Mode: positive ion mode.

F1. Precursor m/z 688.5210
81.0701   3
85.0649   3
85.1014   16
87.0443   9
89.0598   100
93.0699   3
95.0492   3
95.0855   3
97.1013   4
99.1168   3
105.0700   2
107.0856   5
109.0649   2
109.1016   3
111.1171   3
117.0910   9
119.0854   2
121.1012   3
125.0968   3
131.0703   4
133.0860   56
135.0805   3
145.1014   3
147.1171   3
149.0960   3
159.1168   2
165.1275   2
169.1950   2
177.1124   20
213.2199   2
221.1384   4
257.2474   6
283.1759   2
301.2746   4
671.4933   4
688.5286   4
Level 3: related to the [M+NH4]+ ion of Polidocanol, CCCCCCCCCCCCOCCOCCOCCOCCOCCOCCOCCOCCOCCO, with +C4H8O2 (+88.0524 Da). Formula C34H70O12, [M+NH4]+. The scaffold is a hypothesis. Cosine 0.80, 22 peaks. RT = 10.8 min

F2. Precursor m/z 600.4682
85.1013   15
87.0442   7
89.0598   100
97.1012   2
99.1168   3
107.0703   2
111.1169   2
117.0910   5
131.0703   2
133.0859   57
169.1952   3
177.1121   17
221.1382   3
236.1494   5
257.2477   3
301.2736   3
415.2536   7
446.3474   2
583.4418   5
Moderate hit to Polidocanol, CCCCCCCCCCCCOCCOCCOCCOCCOCCOCCOCCOCCOCCO; C30H62O10 as [M+NH4]+. The formula is firmer than the structure. Chain, branch and double-bond positions are not determined. Class: Organic oxygen compounds > Organooxygen compounds. RT = 10.8 min

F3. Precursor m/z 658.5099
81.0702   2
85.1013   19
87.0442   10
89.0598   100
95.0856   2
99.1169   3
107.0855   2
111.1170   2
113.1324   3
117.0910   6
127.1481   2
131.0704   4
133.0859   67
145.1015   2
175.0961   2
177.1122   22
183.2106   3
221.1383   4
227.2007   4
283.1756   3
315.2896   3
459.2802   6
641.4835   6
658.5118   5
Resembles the [M+NH4]+ spectrum of Polidocanol (CCCCCCCCCCCCOCCOCCOCCOCCOCCOCCOCCOCCOCCO, m/z 600.4681); the precursor differs by +C3H6O. Ion C33H72NO11+, neutral C33H68O11. Treat the relationship as a lead only. RT = 10.9 min

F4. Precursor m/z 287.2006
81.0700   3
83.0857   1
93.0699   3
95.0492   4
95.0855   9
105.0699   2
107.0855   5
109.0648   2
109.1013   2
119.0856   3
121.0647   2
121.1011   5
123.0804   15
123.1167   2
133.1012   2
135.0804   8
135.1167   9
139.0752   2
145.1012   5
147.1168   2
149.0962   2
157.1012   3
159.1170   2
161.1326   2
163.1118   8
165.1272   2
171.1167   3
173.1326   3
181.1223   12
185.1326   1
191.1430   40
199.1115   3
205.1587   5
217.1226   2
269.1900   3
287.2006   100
Composition C19H27O2+; not identified further. RT = 10.9 min

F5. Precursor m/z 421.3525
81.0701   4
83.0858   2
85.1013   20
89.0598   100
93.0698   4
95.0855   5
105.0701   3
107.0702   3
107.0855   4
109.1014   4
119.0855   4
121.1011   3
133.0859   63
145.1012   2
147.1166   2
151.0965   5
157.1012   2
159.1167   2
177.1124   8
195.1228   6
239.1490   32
Likely formula C23H48O6 ([M+H]+, ion C23H49O6+). Likely class: Organooxygen compounds. RT = 11.0 min.
Structure candidates for C23H48O6 [M+H]+, most likely first: 2-[2-[2-[2-(2-tridecoxyethoxy)ethoxy]ethoxy]ethoxy]ethanol, CCCCCCCCCCCCCOCCOCCOCCOCCOCCO: 30%; CCCCCCC(C)CCCCCOCCOCCOCCOCCOCCO (in silico): 3%; not listed: 67%

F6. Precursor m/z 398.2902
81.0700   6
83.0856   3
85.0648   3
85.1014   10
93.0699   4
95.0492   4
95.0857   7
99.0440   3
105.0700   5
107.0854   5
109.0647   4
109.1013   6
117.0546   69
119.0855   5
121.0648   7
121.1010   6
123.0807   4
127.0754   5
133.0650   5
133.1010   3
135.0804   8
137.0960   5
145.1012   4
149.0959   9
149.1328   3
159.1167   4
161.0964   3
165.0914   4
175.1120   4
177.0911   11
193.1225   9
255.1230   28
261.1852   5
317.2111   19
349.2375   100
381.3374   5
Composition C22H40NO5+; not identified further. RT = 11.0 min

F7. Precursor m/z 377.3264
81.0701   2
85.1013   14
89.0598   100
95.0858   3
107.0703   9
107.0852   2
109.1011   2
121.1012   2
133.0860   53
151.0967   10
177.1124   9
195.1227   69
Composition C21H45O5+; not identified further. Likely class: Organooxygen compounds. RT = 11.1 min

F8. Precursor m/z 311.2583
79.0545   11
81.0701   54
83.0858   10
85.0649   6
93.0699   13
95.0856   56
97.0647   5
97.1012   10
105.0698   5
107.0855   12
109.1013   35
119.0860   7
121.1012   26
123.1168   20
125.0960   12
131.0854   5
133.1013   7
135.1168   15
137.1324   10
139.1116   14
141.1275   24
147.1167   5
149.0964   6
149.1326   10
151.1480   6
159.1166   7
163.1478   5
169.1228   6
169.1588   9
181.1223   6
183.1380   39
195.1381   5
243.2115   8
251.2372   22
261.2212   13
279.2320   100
Composition C19H35O3+; not identified further. May be an in-source fragment. RT = 11.1 min

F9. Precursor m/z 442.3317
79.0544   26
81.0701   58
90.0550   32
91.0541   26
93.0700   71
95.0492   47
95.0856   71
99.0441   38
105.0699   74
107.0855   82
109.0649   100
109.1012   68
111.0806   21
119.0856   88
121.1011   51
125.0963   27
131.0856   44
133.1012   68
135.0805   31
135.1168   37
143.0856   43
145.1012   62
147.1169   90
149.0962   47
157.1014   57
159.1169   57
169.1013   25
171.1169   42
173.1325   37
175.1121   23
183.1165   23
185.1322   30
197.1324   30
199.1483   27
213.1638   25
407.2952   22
Composition C28H44NO3+; not identified further. RT = 11.1 min

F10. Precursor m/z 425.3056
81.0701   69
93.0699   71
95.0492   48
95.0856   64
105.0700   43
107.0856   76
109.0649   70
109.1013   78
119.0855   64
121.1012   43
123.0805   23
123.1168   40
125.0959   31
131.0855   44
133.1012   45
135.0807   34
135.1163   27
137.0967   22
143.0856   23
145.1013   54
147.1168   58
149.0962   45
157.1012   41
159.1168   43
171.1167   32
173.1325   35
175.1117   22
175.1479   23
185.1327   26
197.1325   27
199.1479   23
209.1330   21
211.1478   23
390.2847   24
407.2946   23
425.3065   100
Composition C28H41O3+; not identified further. RT = 11.2 min

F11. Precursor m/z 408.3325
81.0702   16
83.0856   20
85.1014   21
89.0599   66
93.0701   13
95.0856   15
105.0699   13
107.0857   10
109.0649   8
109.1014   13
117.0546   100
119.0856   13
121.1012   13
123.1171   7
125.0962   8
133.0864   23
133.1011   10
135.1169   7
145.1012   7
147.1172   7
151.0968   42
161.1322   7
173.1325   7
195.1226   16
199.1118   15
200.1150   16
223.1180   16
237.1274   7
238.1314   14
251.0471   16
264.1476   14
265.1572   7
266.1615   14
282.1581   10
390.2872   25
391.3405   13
Likely formula C21H42O6 ([M+NH4]+, ion C21H46NO6+). Likely class: Carboxylic acids and derivatives. RT = 11.2 min.
Structure candidates for C21H42O6 [M+NH4]+, most likely first: methyl 2-[2-[2-(2-dodecoxyethoxy)ethoxy]ethoxy]acetate, CCCCCCCCCCCCOCCOCCOCCOCC(=O)OC: 46%; 2-[2-[2-(2-dodecoxyethoxy)ethoxy]ethoxy]ethyl formate, CCCCCCCCCCCCOCCOCCOCCOCCOC=O: 5%; not listed: 49%

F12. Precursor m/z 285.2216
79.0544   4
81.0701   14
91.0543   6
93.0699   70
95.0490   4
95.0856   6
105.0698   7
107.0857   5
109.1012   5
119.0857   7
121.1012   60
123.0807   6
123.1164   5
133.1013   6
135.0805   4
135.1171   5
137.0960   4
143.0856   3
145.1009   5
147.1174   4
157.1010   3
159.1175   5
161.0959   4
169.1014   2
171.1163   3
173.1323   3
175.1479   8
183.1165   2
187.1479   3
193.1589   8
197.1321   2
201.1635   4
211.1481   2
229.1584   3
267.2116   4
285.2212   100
Composition C20H29O+; not identified further. Likely class: Prenol lipids. RT = 11.2 min

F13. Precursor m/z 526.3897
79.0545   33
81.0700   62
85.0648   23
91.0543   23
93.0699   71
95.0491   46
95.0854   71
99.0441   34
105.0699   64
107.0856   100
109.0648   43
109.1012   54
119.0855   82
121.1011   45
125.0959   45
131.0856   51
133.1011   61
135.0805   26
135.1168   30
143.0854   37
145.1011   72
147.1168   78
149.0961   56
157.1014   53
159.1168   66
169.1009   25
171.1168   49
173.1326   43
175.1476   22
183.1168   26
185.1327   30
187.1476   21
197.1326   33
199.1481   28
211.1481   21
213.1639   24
Composition C33H52NO4+; not identified further. RT = 11.3 min

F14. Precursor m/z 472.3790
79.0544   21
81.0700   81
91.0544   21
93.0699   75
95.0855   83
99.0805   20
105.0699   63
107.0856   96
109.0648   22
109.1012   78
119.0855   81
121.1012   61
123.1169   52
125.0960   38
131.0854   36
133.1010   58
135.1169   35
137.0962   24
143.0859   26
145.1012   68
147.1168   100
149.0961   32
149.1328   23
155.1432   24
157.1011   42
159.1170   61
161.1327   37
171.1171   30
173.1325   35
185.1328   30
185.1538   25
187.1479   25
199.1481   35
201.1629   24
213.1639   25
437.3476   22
Composition C30H50NO3+; not identified further. RT = 11.3 min

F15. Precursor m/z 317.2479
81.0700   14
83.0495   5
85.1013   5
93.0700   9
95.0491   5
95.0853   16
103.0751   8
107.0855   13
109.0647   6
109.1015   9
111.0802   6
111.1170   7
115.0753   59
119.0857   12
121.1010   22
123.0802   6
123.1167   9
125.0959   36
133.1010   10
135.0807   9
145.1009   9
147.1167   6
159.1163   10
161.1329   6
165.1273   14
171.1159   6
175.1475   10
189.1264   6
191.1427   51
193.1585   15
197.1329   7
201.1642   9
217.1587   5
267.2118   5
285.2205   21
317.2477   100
Composition C21H33O2+; not identified further. RT = 11.3 min

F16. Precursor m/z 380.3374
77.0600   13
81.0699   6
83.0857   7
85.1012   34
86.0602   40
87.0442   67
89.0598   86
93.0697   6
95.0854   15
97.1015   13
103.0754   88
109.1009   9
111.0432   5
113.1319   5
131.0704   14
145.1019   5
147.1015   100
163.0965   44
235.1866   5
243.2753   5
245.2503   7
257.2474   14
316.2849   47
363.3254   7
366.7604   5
Composition C20H46NO5+; not identified further. Likely class: Organooxygen compounds. RT = 11.4 min

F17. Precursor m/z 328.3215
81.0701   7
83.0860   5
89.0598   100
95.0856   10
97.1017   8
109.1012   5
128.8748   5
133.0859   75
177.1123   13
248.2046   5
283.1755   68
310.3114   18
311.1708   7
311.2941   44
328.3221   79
Composition C20H42NO2+; not identified further. RT = 11.5 min.
Structure candidates for C20H38O2 [M+NH4]+, most likely first: oleyl acetate, CCCCCCCCC=CCCCCCCCCOC(C)=O: 7%; not listed: 93%

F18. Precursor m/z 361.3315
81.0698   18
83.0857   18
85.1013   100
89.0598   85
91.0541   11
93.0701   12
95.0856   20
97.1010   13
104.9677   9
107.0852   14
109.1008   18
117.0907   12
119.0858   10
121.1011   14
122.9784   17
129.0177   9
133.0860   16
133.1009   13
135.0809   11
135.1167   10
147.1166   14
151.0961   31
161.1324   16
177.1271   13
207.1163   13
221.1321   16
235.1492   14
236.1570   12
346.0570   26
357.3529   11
Likely formula C21H44O4 ([M+H]+, ion C21H45O4+). RT = 11.7 min.
Structure candidates for C21H44O4 [M+H]+, most likely first: 2-[2-(2-pentadecoxyethoxy)ethoxy]ethanol, CCCCCCCCCCCCCCCOCCOCCOCCO: 37%; not listed: 63%

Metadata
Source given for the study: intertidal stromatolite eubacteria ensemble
Acquired on: Q Exactive
Study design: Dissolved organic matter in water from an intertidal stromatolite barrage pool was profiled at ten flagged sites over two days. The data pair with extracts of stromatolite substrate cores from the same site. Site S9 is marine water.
Run details: site: S10; setting: stromatolite barrage pool; method: C18 reverse phase, positive ESI, Q Exactive; material: pool water (dissolved organic matter)
Title: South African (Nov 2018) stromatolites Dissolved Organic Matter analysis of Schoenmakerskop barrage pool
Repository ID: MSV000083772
